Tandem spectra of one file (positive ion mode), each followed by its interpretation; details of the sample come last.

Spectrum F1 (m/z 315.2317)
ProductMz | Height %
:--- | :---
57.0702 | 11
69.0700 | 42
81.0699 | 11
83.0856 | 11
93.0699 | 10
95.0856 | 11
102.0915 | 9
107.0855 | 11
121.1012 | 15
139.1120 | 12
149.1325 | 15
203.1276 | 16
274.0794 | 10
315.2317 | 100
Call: The ion is C21H31O2+. Retention 8.1 min.
Peak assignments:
57.0702 = C4H9+
69.0700 = C5H9+
81.0699 = C6H9+
83.0856 = C6H11+
93.0699 = C7H9+
95.0856 = C7H11+
107.0855 = C8H11+
121.1012 = C9H13+
139.1120 = C9H15O+
149.1325 = C11H17+
315.2317 = C21H31O2+ precursor

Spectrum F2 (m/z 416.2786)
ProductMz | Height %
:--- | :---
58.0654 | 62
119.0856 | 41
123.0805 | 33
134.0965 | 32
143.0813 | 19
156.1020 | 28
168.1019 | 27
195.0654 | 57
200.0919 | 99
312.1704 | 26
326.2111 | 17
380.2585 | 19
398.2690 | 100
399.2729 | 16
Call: Likely formula C25H37NO4 ([M+H]+, ion C25H38NO4+). Retention 8.1 min.
Possible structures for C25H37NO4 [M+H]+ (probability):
11% CC1CC(C)C2C(C=CC(C3(C)OC3C)C2C(=O)C2=C(O)C(C(C)C)N(C)C2=O)C1
89% none of these
Peak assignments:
58.0654 = C3H8N+
119.0856 = C9H11+
123.0805 = C8H11O+
134.0965 = C9H12N+
156.1020 = C8H14NO2+
168.1019 = C9H14NO2+
195.0654 = C10H11O4+
200.0919 = C9H14NO4+
326.2111 = C21H28NO2+ (C4H10O2 lost)
380.2585 = C25H34NO2+ (2 H2O lost)
398.2690 = C25H36NO3+ (H2O lost)

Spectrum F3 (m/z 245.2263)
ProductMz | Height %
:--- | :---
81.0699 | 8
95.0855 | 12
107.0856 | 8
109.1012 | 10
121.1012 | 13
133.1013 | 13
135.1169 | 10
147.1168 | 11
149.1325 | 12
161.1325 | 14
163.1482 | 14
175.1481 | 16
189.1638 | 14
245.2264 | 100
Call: Level 4: C18H29+. Retention 8.1 min.
Peak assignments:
81.0699 = C6H9+
95.0855 = C7H11+
107.0856 = C8H11+
109.1012 = C8H13+
121.1012 = C9H13+
133.1013 = C10H13+
135.1169 = C10H15+
147.1168 = C11H15+ (C7H14 lost)
149.1325 = C11H17+ (C7H12 lost)
161.1325 = C12H17+ (C6H12 lost)
163.1482 = C12H19+ (C6H10 lost)
175.1481 = C13H19+ (C5H10 lost)
189.1638 = C14H21+ (C4H8 lost)
245.2264 = C18H29+ precursor

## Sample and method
Species: Alternaria
MS platform: Q Exactive
Sample: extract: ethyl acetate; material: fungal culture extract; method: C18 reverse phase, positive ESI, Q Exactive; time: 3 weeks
Data set: Chemical and Genetic Fungal Diversity
